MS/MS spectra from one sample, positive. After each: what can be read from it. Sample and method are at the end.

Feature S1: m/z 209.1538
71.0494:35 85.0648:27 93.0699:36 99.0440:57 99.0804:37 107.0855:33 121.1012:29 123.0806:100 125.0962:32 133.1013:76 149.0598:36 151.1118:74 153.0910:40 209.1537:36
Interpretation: The ion is C13H21O2+. It comes off at 2.7 min.
Assigned peaks: 209.1537 C13H21O2+ (precursor); 153.0910 C9H13O2+ (loss of C4H8); 151.1118 C10H15O+ (loss of C3H6O); 133.1013 C10H13+ (loss of C3H8O2); 125.0962 C8H13O+ (loss of C5H8O); 123.0806 C8H11O+ (loss of C5H10O); 121.1012 C9H13+ (loss of C4H8O2); 107.0855 C8H11+ (loss of C5H10O2); 99.0804 C6H11O+ (loss of C7H10O); 99.0440 C5H7O2+ (loss of C8H14); 93.0699 C7H9+ (loss of C6H12O2); 85.0648 C5H9O+ (loss of C8H12O); 71.0494 C4H7O+ (loss of C9H14O)

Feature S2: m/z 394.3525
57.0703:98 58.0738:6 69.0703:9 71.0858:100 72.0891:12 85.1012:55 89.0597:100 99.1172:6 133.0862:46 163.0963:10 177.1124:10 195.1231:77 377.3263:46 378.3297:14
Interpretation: Ion C21H48NO5+, likely [M+NH4]+ of C21H44O5; structure open. Class: Organooxygen compounds. It comes off at 6.0 min.
Candidates for C21H44O5 [M+NH4]+, with the chance of each: 2-[2-[2-(2-tridecoxyethoxy)ethoxy]ethoxy]ethanol, CCCCCCCCCCCCCOCCOCCOCCOCCO 0.30; 2-[2-[2-[2-(11-methyldodecoxy)ethoxy]ethoxy]ethoxy]ethanol, CC(C)CCCCCCCCCCOCCOCCOCCOCCO 0.05; something else 0.65
Assigned peaks: 377.3263 C21H45O5+ (loss of NH3); 195.1231 C8H19O5+ (loss of C13H29N); 163.0963 C7H15O4+; 99.1172 C7H15+; 85.1012 C6H13+; 71.0858 C5H11+; 69.0703 C5H9+; 57.0703 C4H9+

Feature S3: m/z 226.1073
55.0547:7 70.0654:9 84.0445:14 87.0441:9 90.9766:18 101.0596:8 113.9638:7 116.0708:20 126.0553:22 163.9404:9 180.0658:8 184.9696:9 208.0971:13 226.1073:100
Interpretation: The ion is C11H16NO4+. It comes off at 0.7 min.
Assigned peaks: 226.1073 C11H16NO4+ (precursor); 208.0971 C11H14NO3+ (loss of H2O); 180.0658 C9H10NO3+ (loss of C2H6O); 126.0553 C6H8NO2+ (loss of C5H8O2); 116.0708 C5H10NO2+ (loss of C6H6O2); 101.0596 C5H9O2+ (loss of C6H7NO2); 87.0441 C4H7O2+ (loss of C7H9NO2); 84.0445 C4H6NO+ (loss of C7H10O3); 70.0654 C4H8N+ (loss of C7H8O4); 55.0547 C4H7+ (loss of C7H9NO4)

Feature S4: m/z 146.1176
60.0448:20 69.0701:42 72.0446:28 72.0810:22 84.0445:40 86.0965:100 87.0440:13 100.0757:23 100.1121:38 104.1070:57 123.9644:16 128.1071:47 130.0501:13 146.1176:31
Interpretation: The ion is C7H16NO2+. It comes off at 0.5 min.
Assigned peaks: 146.1176 C7H16NO2+ (precursor); 128.1071 C7H14NO+ (loss of H2O); 104.1070 C5H14NO+ (loss of C2H2O); 100.1121 C6H14N+ (loss of CH2O2); 100.0757 C5H10NO+ (loss of C2H6O); 87.0440 C4H7O2+ (loss of C3H9N); 86.0965 C5H12N+ (loss of C2H4O2); 84.0445 C4H6NO+ (loss of C3H10O); 72.0810 C4H10N+ (loss of C3H6O2); 72.0446 C3H6NO+ (loss of C4H10O); 69.0701 C5H9+ (loss of C2H7NO2); 60.0448 C2H6NO+ (loss of C5H10O)

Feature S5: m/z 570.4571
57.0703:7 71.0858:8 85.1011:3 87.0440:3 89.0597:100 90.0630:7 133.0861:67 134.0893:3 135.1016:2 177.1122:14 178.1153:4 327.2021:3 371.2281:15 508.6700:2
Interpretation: Ion C29H64NO9+, likely [M+NH4]+ of C29H60O9; structure open. It comes off at 6.3 min.
Candidates for C29H60O9 [M+NH4]+, with the chance of each: CCCCCCCCCCCC(C)OCCOCCOCCOCCOCCOCCOCCOCCO 0.26; CCCCCCCCCCCCCOCCOCCOCCOCCOCCOCCOCCOCCO 0.14; CCCCCCCCCCC(CC)OCCOCCOCCOCCOCCOCCOCCOCCO (in silico) 0.04; CCCCCCC(CCCCCC)OCCOCCOCCOCCOCCOCCOCCOCCO (in silico) 0.03; something else 0.53
Assigned peaks: 371.2281 C16H35O9+ (loss of C13H29N); 177.1122 C8H17O4+; 133.0861 C6H13O3+; 89.0597 C4H9O2+; 71.0858 C5H11+; 57.0703 C4H9+

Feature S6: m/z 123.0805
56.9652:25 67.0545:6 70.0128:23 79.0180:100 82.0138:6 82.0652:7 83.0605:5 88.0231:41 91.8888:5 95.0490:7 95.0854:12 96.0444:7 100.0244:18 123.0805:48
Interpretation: Ion C8H11O+, likely [M+H]+ of C8H10O; structure open. It comes off at 2.8 min.
Assigned peaks: 123.0805 C8H11O+ (precursor); 95.0854 C7H11+ (loss of CO); 95.0490 C6H7O+ (loss of C2H4); 79.0180 C5H3O+ (loss of C3H8); 67.0545 C5H7+ (loss of C3H4O)

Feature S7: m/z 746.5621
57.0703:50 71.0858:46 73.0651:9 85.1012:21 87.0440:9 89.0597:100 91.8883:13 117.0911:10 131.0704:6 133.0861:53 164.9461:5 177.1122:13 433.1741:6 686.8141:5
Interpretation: Ion C37H80NO13+, likely [M+NH4]+ of C37H76O13; structure open. Class: Organooxygen compounds. It comes off at 5.8 min.
Candidates for C37H76O13 [M+NH4]+, with the chance of each: CCCCCCCCCCCCCOCCOCCOCCOCCOCCOCCOCCOCCOCCOCCOCCOCCO 0.30; CC(C)CCCCCCCCCCOCCOCCOCCOCCOCCOCCOCCOCCOCCOCCOCCOCCO 0.06; something else 0.64
Assigned peaks: 177.1122 C8H17O4+; 133.0861 C6H13O3+; 131.0704 C6H11O3+; 117.0911 C6H13O2+; 89.0597 C4H9O2+; 87.0440 C4H7O2+; 85.1012 C6H13+; 73.0651 C4H9O+; 71.0858 C5H11+; 57.0703 C4H9+

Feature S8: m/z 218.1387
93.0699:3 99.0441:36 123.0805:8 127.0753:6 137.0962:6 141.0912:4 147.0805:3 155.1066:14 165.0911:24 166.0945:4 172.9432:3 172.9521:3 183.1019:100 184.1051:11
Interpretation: Ion C10H20NO4+, likely [M+NH4]+ of C10H16O4; structure open. It comes off at 1.5 min.
Candidates for C10H16O4 [M+NH4]+, with the chance of each: 6,9-dioxo-decanoic acid, CC(=O)CCC(=O)CCCCC(=O)O 0.18; something else 0.82
Assigned peaks: 183.1019 C10H15O3+ (loss of H2O + NH3); 165.0911 C10H13O2+ (loss of 2 H2O + NH3); 155.1066 C9H15O2+ (loss of CH5NO2); 141.0912 C8H13O2+ (loss of C2H7NO2); 137.0962 C9H13O+ (loss of CH7NO3); 127.0753 C7H11O2+ (loss of C3H9NO2); 123.0805 C8H11O+ (loss of C2H9NO3); 99.0441 C5H7O2+ (loss of C5H13NO2)

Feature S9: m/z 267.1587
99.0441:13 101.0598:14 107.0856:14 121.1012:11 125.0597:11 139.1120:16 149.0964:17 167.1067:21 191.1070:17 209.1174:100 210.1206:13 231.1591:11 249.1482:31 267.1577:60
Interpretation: The ion is C15H23O4+. It comes off at 3.0 min.
Assigned peaks: 267.1577 C15H23O4+ (precursor); 249.1482 C15H21O3+ (loss of H2O); 209.1174 C12H17O3+ (loss of C3H6O); 191.1070 C12H15O2+ (loss of C3H8O2); 167.1067 C10H15O2+ (loss of C5H8O2); 149.0964 C10H13O+ (loss of C5H10O3); 139.1120 C9H15O+ (loss of C6H8O3); 125.0597 C7H9O2+ (loss of C8H14O2); 121.1012 C9H13+ (loss of C6H10O4); 107.0856 C8H11+ (loss of C7H12O4); 101.0598 C5H9O2+ (loss of C10H14O2); 99.0441 C5H7O2+ (loss of C10H16O2)

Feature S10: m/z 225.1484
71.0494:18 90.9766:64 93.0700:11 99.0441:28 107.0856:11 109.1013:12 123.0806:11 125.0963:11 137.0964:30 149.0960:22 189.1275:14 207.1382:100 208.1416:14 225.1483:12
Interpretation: Ion C13H21O3+, likely [M+H]+ of C13H20O3; structure open. It comes off at 3.0 min.
Assigned peaks: 225.1483 C13H21O3+ (precursor); 207.1382 C13H19O2+ (loss of H2O); 189.1275 C13H17O+ (loss of 2 H2O); 149.0960 C10H13O+ (loss of C3H8O2); 137.0964 C9H13O+ (loss of C4H8O2); 125.0963 C8H13O+ (loss of C5H8O2); 123.0806 C8H11O+ (loss of C5H10O2); 109.1013 C8H13+ (loss of C5H8O3); 107.0856 C8H11+ (loss of C5H10O3); 99.0441 C5H7O2+ (loss of C8H14O); 93.0700 C7H9+ (loss of C6H12O3); 71.0494 C4H7O+ (loss of C9H14O2)

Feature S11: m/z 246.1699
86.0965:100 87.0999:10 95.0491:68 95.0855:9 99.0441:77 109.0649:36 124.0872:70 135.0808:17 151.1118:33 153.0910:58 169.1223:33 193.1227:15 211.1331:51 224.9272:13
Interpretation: The ion is C12H24NO4+. It comes off at 2.3 min.
Assigned peaks: 211.1331 C12H19O3+ (loss of H2O + NH3); 193.1227 C12H17O2+ (loss of 2 H2O + NH3); 169.1223 C10H17O2+ (loss of C2H7NO2); 153.0910 C9H13O2+ (loss of C3H11NO2); 151.1118 C10H15O+ (loss of C2H9NO3); 135.0808 C9H11O+ (loss of C3H13NO3); 109.0649 C7H9O+ (loss of C5H15NO3); 99.0441 C5H7O2+ (loss of C7H17NO2); 95.0855 C7H11+ (loss of C5H13NO4); 95.0491 C6H7O+ (loss of C6H17NO3)

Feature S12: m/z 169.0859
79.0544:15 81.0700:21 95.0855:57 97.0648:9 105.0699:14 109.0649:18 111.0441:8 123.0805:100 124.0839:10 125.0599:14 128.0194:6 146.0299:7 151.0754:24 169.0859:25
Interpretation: The ion is C9H13O3+. It comes off at 2.2 min.
Assigned peaks: 169.0859 C9H13O3+ (precursor); 151.0754 C9H11O2+ (loss of H2O); 125.0599 C7H9O2+ (loss of C2H4O); 123.0805 C8H11O+ (loss of CH2O2); 111.0441 C6H7O2+ (loss of C3H6O); 109.0649 C7H9O+ (loss of C2H4O2); 105.0699 C8H9+ (loss of CH2O2 + H2O); 97.0648 C6H9O+ (loss of C3H4O2); 95.0855 C7H11+ (loss of C2H2O3); 81.0700 C6H9+ (loss of C3H4O3); 79.0544 C6H7+ (loss of C3H6O3)

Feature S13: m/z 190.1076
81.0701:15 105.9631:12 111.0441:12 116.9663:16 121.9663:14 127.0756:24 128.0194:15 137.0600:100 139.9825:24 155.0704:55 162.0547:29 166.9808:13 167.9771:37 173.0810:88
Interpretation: Ion C8H16NO4+, likely [M+NH4]+ of C8H12O4; structure open. It comes off at 1.5 min.
Assigned peaks: 173.0810 C8H13O4+ (loss of NH3); 155.0704 C8H11O3+ (loss of H2O + NH3); 137.0600 C8H9O2+ (loss of 2 H2O + NH3); 127.0756 C7H11O2+ (loss of CH5NO2); 111.0441 C6H7O2+ (loss of C2H9NO2); 81.0701 C6H9+ (loss of C2H7NO4)

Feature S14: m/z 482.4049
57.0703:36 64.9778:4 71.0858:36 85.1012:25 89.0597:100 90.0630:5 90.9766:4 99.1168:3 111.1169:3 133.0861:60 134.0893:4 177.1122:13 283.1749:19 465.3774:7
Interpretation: Ion C25H56NO7+, likely [M+NH4]+ of C25H52O7; structure open. It comes off at 6.2 min.
Candidates for C25H52O7 [M+NH4]+, with the chance of each: CCCCCCCCCCCCCOCCOCCOCCOCCOCCOCCO 0.30; CC(C)CCCCCCCCCCOCCOCCOCCOCCOCCOCCO 0.11; something else 0.59
Assigned peaks: 465.3774 C25H53O7+ (loss of NH3); 283.1749 C12H27O7+ (loss of C13H29N); 85.1012 C6H13+; 71.0858 C5H11+; 57.0703 C4H9+

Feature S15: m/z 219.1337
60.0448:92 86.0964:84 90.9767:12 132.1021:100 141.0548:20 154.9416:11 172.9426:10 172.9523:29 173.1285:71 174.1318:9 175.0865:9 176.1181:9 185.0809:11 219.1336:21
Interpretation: Ion C9H19N2O4+, likely [M+H]+ of C9H18N2O4; structure open. Class: Carboxylic acids and derivatives. It comes off at 0.5 min.
Candidates for C9H18N2O4 [M+H]+, with the chance of each: Ser-Ile, CCC(C)C(NC(=O)C(N)CO)C(=O)O 0.06; Serylleucine, CC(C)CC(NC(=O)C(N)CO)C(=O)O 0.05; something else 0.89
Assigned peaks: 219.1336 C9H19N2O4+ (precursor); 173.1285 C8H17N2O2+ (loss of CH2O2); 141.0548 C7H9O3+ (loss of C2H10N2O); 132.1021 C6H14NO2+ (loss of C3H5NO2); 86.0964 C5H12N+ (loss of C4H7NO4); 60.0448 C2H6NO+ (loss of C7H13NO3)

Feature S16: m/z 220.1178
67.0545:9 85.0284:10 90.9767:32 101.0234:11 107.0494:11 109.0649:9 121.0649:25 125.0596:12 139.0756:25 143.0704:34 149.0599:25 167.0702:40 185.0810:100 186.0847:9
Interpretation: Ion C9H18NO5+, likely [M+NH4]+ of C9H14O5; structure open. It comes off at 0.8 min.
Candidates for C9H14O5 [M+NH4]+, with the chance of each: 3-hydroxy-4-(6-oxooxan-2-yl)butanoic acid, O=C(O)CC(O)CC1CCCC(=O)O1 0.04; 4-oxononanedioic acid, O=C(O)CCCCC(=O)CCC(=O)O 0.04; O=C(O)CCC1CCC(CC(=O)O)O1 (in silico) 0.03; something else 0.89
Assigned peaks: 185.0810 C9H13O4+ (loss of H2O + NH3); 167.0702 C9H11O3+ (loss of 2 H2O + NH3); 149.0599 C9H9O2+ (loss of H9NO3); 143.0704 C7H11O3+ (loss of C2H7NO2); 139.0756 C8H11O2+ (loss of CH7NO3); 125.0596 C7H9O2+ (loss of C2H9NO3); 121.0649 C8H9O+ (loss of CH9NO4); 109.0649 C7H9O+ (loss of C2H9NO4); 107.0494 C7H7O+ (loss of C2H11NO4); 101.0234 C4H5O3+ (loss of C5H13NO2); 85.0284 C4H5O2+ (loss of C5H13NO3); 67.0545 C5H7+ (loss of C4H11NO5)

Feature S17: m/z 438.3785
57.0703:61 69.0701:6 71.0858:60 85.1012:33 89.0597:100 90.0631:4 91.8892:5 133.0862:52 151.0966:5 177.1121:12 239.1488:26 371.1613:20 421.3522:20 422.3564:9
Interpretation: Ion C23H52NO6+, likely [M+NH4]+ of C23H48O6; structure open. It comes off at 6.0 min.
Candidates for C23H48O6 [M+NH4]+, with the chance of each: 2-[2-[2-[2-(2-tridecoxyethoxy)ethoxy]ethoxy]ethoxy]ethanol, CCCCCCCCCCCCCOCCOCCOCCOCCOCCO 0.30; something else 0.70
Assigned peaks: 421.3522 C23H49O6+ (loss of NH3); 239.1488 C10H23O6+ (loss of C13H29N); 151.0966 C6H15O4+; 85.1012 C6H13+; 71.0858 C5H11+; 69.0701 C5H9+; 57.0703 C4H9+

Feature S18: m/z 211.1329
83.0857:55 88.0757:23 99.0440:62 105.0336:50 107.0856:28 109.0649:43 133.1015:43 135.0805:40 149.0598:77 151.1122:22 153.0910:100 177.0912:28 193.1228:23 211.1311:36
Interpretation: The ion is C12H19O3+. It comes off at 2.5 min.
Assigned peaks: 211.1311 C12H19O3+ (precursor); 193.1228 C12H17O2+ (loss of H2O); 177.0912 C11H13O2+ (loss of CH6O); 153.0910 C9H13O2+ (loss of C3H6O); 151.1122 C10H15O+ (loss of C2H4O2); 149.0598 C9H9O2+ (loss of C3H10O); 135.0805 C9H11O+ (loss of C3H8O2); 133.1015 C10H13+ (loss of C2H6O3); 109.0649 C7H9O+ (loss of C5H10O2); 107.0856 C8H11+ (loss of C4H8O3); 105.0336 C7H5O+ (loss of C5H14O2); 99.0440 C5H7O2+ (loss of C7H12O); 83.0857 C6H11+ (loss of C6H8O3)

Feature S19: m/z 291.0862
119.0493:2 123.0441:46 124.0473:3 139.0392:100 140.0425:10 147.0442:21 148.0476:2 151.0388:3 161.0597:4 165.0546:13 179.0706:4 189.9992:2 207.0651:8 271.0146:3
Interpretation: C15H14O6, seen as [M+H]+. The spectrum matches epicatechin, Oc1cc(O)c2c(c1)OC(c1ccc(O)c(O)c1)C(O)C2 (MSI level 2). The isomer 3`,4,4`,5,7-Pentahydroxyflavan (Oc1cc(O)c2c(c1)OC(c1ccc(O)c(O)c1)CC2O) fits about as well. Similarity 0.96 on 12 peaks. It comes off at 1.8 min.
Assigned peaks: 207.0651 C11H11O4+ (loss of C4H4O2); 179.0706 C10H11O3+ (loss of C5H4O3); 165.0546 C9H9O3+ (loss of C6H6O3); 161.0597 C10H9O2+ (loss of C5H6O4); 151.0388 C8H7O3+ (loss of C7H8O3); 147.0442 C9H7O2+ (loss of C6H8O4); 139.0392 C7H7O3+ (loss of C8H8O3); 123.0441 C7H7O2+ (loss of C8H8O4); 119.0493 C8H7O+ (loss of C7H8O5)

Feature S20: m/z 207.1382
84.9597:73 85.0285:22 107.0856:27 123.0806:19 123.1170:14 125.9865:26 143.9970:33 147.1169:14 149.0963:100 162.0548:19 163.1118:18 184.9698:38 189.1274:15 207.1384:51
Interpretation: The ion is C13H19O2+. It comes off at 2.3 min.
Assigned peaks: 207.1384 C13H19O2+ (precursor); 189.1274 C13H17O+ (loss of H2O); 163.1118 C11H15O+ (loss of C2H4O); 149.0963 C10H13O+ (loss of C3H6O); 147.1169 C11H15+ (loss of C2H4O2); 123.1170 C9H15+ (loss of C4H4O2); 123.0806 C8H11O+ (loss of C5H8O); 107.0856 C8H11+ (loss of C5H8O2); 85.0285 C4H5O2+ (loss of C9H14)

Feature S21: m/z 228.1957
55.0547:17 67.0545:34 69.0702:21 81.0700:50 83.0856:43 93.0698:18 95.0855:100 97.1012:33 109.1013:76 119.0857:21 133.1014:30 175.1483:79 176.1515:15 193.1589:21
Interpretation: The ion is C13H26NO2+. Class: Fatty Acyls. It comes off at 4.0 min.
Assigned peaks: 193.1589 C13H21O+ (loss of H2O + NH3); 175.1483 C13H19+ (loss of 2 H2O + NH3); 133.1014 C10H13+ (loss of C3H13NO2); 119.0857 C9H11+ (loss of C4H15NO2); 109.1013 C8H13+ (loss of C5H13NO2); 97.1012 C7H13+ (loss of C6H13NO2); 95.0855 C7H11+ (loss of C6H15NO2); 93.0698 C7H9+ (loss of C6H17NO2); 83.0856 C6H11+ (loss of C7H15NO2); 81.0700 C6H9+ (loss of C7H17NO2); 69.0702 C5H9+ (loss of C8H17NO2); 67.0545 C5H7+ (loss of C8H19NO2); 55.0547 C4H7+ (loss of C9H19NO2)

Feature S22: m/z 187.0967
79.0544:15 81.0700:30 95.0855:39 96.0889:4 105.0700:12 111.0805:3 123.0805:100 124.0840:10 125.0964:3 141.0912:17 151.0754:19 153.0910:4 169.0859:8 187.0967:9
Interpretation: The ion is C9H15O4+. It comes off at 2.4 min.
Assigned peaks: 187.0967 C9H15O4+ (precursor); 169.0859 C9H13O3+ (loss of H2O); 151.0754 C9H11O2+ (loss of 2 H2O); 141.0912 C8H13O2+ (loss of CH2O2); 123.0805 C8H11O+ (loss of CH2O2 + H2O); 105.0700 C8H9+ (loss of CH6O4); 95.0855 C7H11+ (loss of C2H4O4); 81.0700 C6H9+ (loss of C3H6O4); 79.0544 C6H7+ (loss of C3H8O4)

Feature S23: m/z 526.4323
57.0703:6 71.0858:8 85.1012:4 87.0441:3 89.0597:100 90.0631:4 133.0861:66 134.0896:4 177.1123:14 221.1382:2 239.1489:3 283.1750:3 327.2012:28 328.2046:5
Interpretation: Ion C27H60NO8+, likely [M+NH4]+ of C27H56O8; structure open. Class: Organooxygen compounds. It comes off at 6.3 min.
Candidates for C27H56O8 [M+NH4]+, with the chance of each: CCCCCCCCCCCCCOCCOCCOCCOCCOCCOCCOCCO 0.19; CCCCCCCCCCCC(C)OCCOCCOCCOCCOCCOCCOCCO (in silico) 0.10; something else 0.71
Assigned peaks: 327.2012 C14H31O8+ (loss of C13H29N); 85.1012 C6H13+; 71.0858 C5H11+; 57.0703 C4H9+

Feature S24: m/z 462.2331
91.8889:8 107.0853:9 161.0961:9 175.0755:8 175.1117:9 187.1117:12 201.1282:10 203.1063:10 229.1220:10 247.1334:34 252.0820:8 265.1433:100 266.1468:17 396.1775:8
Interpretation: Ion C21H36NO10+, likely [M+NH4]+ of C21H32O10; structure open. Class: Prenol lipids. It comes off at 2.0 min.
Candidates for C21H32O10 [M+NH4]+, with the chance of each: dihydrophaseic acid 4-O-glucoside, CC(C=CC1(O)C2(C)COC1(C)CC(OC1OC(CO)C(O)C(O)C1O)C2)=CC(=O)O 0.43; CC1C2(OC3OC(CO)C(O)C(O)C3O)CC34CC(=O)OC3(CC(O)C4C)C1(C)CO2 0.11; something else 0.46
Assigned peaks: 265.1433 C15H21O4+ (loss of C6H15NO6); 247.1334 C15H19O3+; 229.1220 C15H17O2+; 203.1063 C13H15O2+; 201.1282 C14H17O+; 187.1117 C13H15O+; 175.1117 C12H15O+; 175.0755 C11H11O2+; 161.0961 C11H13O+; 107.0853 C8H11+

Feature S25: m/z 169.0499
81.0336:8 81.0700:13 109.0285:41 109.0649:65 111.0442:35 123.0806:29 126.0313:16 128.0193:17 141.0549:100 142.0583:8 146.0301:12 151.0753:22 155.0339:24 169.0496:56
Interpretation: Ion C8H9O4+, likely [M+H]+ of C8H8O4; structure open. It comes off at 1.9 min.
Candidates for C8H8O4 [M+H]+, with the chance of each: 2,6-Dimethoxyquinone, COC1=CC(=O)C=C(OC)C1=O 0.25; 2,5-Dimethoxy-1,4-benzoquinone, COC1=CC(=O)C(OC)=CC1=O 0.19; 2,3-Dimethoxy-1,4-benzoquinone, COC1=C(OC)C(=O)C=CC1=O 0.07; 4,5-dimethoxycyclohexa-3,5-diene-1,2-dione, COC1=CC(=O)C(=O)C=C1OC 0.04; 3,5-dimethoxycyclohexa-3,5-diene-1,2-dione, COC1=CC(=O)C(=O)C(OC)=C1 0.03; something else 0.42
Assigned peaks: 169.0496 C8H9O4+ (precursor); 155.0339 C7H7O4+ (loss of CH2); 141.0549 C7H9O3+ (loss of CO); 126.0313 C6H6O3+•; 111.0442 C6H7O2+ (loss of C2H2O2); 109.0285 C6H5O2+ (loss of C2H4O2); 81.0700 C6H9+ (loss of C2O4); 81.0336 C5H5O+ (loss of C3H4O3)

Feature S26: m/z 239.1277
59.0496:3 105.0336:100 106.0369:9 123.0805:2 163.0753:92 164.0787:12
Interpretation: Ion C13H19O4+, likely [M+H]+ of C13H18O4; structure open. Class: Benzene and substituted derivatives. It comes off at 3.7 min.
Candidates for C13H18O4 [M+H]+, with the chance of each: 1-(2-hydroxypropoxy)propan-2-yl benzoate, CC(O)COCC(C)OC(=O)c1ccccc1 0.30; 3-(3-hydroxypropoxy)propyl benzoate, O=C(OCCCOCCCO)c1ccccc1 0.12; 2-(2-hydroxypropoxy)propyl benzoate, CC(O)COC(C)COC(=O)c1ccccc1 0.06; 1-(1-hydroxypropan-2-yloxy)propan-2-yl benzoate, CC(CO)OCC(C)OC(=O)c1ccccc1 0.06; 2-(1-hydroxypropan-2-yloxy)propyl benzoate, CC(CO)OC(C)COC(=O)c1ccccc1 0.03; something else 0.43
Assigned peaks: 163.0753 C10H11O2+ (loss of C3H8O2); 105.0336 C7H5O+ (loss of C6H14O3)

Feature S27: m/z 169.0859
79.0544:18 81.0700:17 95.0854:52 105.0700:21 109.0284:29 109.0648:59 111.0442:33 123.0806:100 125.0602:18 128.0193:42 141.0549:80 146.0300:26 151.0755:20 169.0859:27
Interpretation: The ion is C9H13O3+. It comes off at 1.7 min.
Assigned peaks: 169.0859 C9H13O3+ (precursor); 151.0755 C9H11O2+ (loss of H2O); 141.0549 C7H9O3+ (loss of C2H4); 125.0602 C7H9O2+ (loss of C2H4O); 123.0806 C8H11O+ (loss of CH2O2); 111.0442 C6H7O2+ (loss of C3H6O); 109.0648 C7H9O+ (loss of C2H4O2); 109.0284 C6H5O2+ (loss of C3H8O); 105.0700 C8H9+ (loss of CH2O2 + H2O); 95.0854 C7H11+ (loss of C2H2O3); 81.0700 C6H9+ (loss of C3H4O3); 79.0544 C6H7+ (loss of C3H6O3)

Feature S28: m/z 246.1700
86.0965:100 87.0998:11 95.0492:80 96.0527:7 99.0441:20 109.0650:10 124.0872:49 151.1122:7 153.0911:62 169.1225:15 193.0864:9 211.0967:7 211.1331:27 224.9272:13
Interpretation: The ion is C12H24NO4+. It comes off at 2.1 min.
Assigned peaks: 211.1331 C12H19O3+ (loss of H2O + NH3); 169.1225 C10H17O2+ (loss of C2H7NO2); 153.0911 C9H13O2+ (loss of C3H11NO2); 151.1122 C10H15O+ (loss of C2H9NO3); 109.0650 C7H9O+ (loss of C5H15NO3); 99.0441 C5H7O2+ (loss of C7H17NO2); 95.0492 C6H7O+ (loss of C6H17NO3)

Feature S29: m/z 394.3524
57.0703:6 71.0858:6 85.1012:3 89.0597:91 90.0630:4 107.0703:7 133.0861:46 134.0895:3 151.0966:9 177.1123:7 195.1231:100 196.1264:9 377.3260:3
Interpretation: Ion C21H48NO5+, likely [M+NH4]+ of C21H44O5; structure open. Class: Organooxygen compounds. It comes off at 6.3 min.
Candidates for C21H44O5 [M+NH4]+, with the chance of each: 2-[2-[2-(2-tridecoxyethoxy)ethoxy]ethoxy]ethanol, CCCCCCCCCCCCCOCCOCCOCCOCCO 0.13; 2-[2-[2-(2-tridecan-7-yloxyethoxy)ethoxy]ethoxy]ethanol, CCCCCCC(CCCCCC)OCCOCCOCCOCCO 0.06; CCCCCCCCCCCC(C)OCCOCCOCCOCCO (in silico) 0.04; something else 0.77
Assigned peaks: 195.1231 C8H19O5+ (loss of C13H29N); 151.0966 C6H15O4+; 107.0703 C4H11O3+; 71.0858 C5H11+; 57.0703 C4H9+

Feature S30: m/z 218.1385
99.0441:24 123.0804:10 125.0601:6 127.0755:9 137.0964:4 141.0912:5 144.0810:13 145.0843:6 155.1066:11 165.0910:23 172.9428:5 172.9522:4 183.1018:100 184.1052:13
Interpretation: Ion C10H20NO4+, likely [M+NH4]+ of C10H16O4; structure open. It comes off at 1.9 min.
Candidates for C10H16O4 [M+NH4]+, with the chance of each: 6,9-dioxo-decanoic acid, CC(=O)CCC(=O)CCCCC(=O)O 0.17; something else 0.83
Assigned peaks: 183.1018 C10H15O3+ (loss of H2O + NH3); 165.0910 C10H13O2+ (loss of 2 H2O + NH3); 155.1066 C9H15O2+ (loss of CH5NO2); 141.0912 C8H13O2+ (loss of C2H7NO2); 137.0964 C9H13O+ (loss of CH7NO3); 127.0755 C7H11O2+ (loss of C3H9NO2); 125.0601 C7H9O2+ (loss of C3H11NO2); 123.0804 C8H11O+ (loss of C2H9NO3); 99.0441 C5H7O2+ (loss of C5H13NO2)

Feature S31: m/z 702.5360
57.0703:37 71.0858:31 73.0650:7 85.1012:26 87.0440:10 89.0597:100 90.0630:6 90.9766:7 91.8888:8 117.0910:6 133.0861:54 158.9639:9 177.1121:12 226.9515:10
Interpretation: Ion C35H76NO12+, likely [M+NH4]+ of C35H72O12; structure open. Class: Organooxygen compounds. It comes off at 5.9 min.
Candidates for C35H72O12 [M+NH4]+, with the chance of each: CCCCCCCCCCCCCOCCOCCOCCOCCOCCOCCOCCOCCOCCOCCOCCO 0.30; CC(C)CCCCCCCCCCOCCOCCOCCOCCOCCOCCOCCOCCOCCOCCOCCO 0.08; something else 0.62
Assigned peaks: 177.1121 C8H17O4+; 133.0861 C6H13O3+; 117.0910 C6H13O2+; 89.0597 C4H9O2+; 87.0440 C4H7O2+; 85.1012 C6H13+; 73.0650 C4H9O+; 71.0858 C5H11+; 57.0703 C4H9+

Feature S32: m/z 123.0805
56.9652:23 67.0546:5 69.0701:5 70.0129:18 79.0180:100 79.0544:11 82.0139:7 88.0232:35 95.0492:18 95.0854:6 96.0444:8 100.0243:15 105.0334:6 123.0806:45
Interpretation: Ion C8H11O+, likely [M+H]+ of C8H10O; structure open. It comes off at 2.0 min.
Assigned peaks: 123.0806 C8H11O+ (precursor); 95.0854 C7H11+ (loss of CO); 95.0492 C6H7O+ (loss of C2H4); 79.0544 C6H7+ (loss of C2H4O); 79.0180 C5H3O+ (loss of C3H8); 69.0701 C5H9+ (loss of C3H2O); 67.0546 C5H7+ (loss of C3H4O)

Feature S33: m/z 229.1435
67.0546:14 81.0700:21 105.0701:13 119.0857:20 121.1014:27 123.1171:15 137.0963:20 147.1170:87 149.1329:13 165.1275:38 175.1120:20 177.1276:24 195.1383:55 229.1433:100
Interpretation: The ion is C12H21O4+. It comes off at 3.6 min.
Assigned peaks: 229.1433 C12H21O4+ (precursor); 175.1120 C12H15O+ (loss of 3 H2O); 165.1275 C11H17O+ (loss of CH2O2 + H2O); 149.1329 C11H17+ (loss of CH4O4); 147.1170 C11H15+ (loss of CH6O4); 137.0963 C9H13O+ (loss of C3H8O3); 123.1171 C9H15+ (loss of C3H6O4); 121.1014 C9H13+ (loss of C3H8O4); 119.0857 C9H11+ (loss of C3H10O4); 105.0701 C8H9+ (loss of C4H12O4); 81.0700 C6H9+ (loss of C6H12O4); 67.0546 C5H7+ (loss of C7H14O4)

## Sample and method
Organism: Homo sapiens
Instrument: Q Exactive
Study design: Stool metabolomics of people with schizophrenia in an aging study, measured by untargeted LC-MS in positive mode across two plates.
Method: positive mode, Q Exactive
Material: stool
Clinical group: schizophrenia
Study: Schizophrenia and aging study
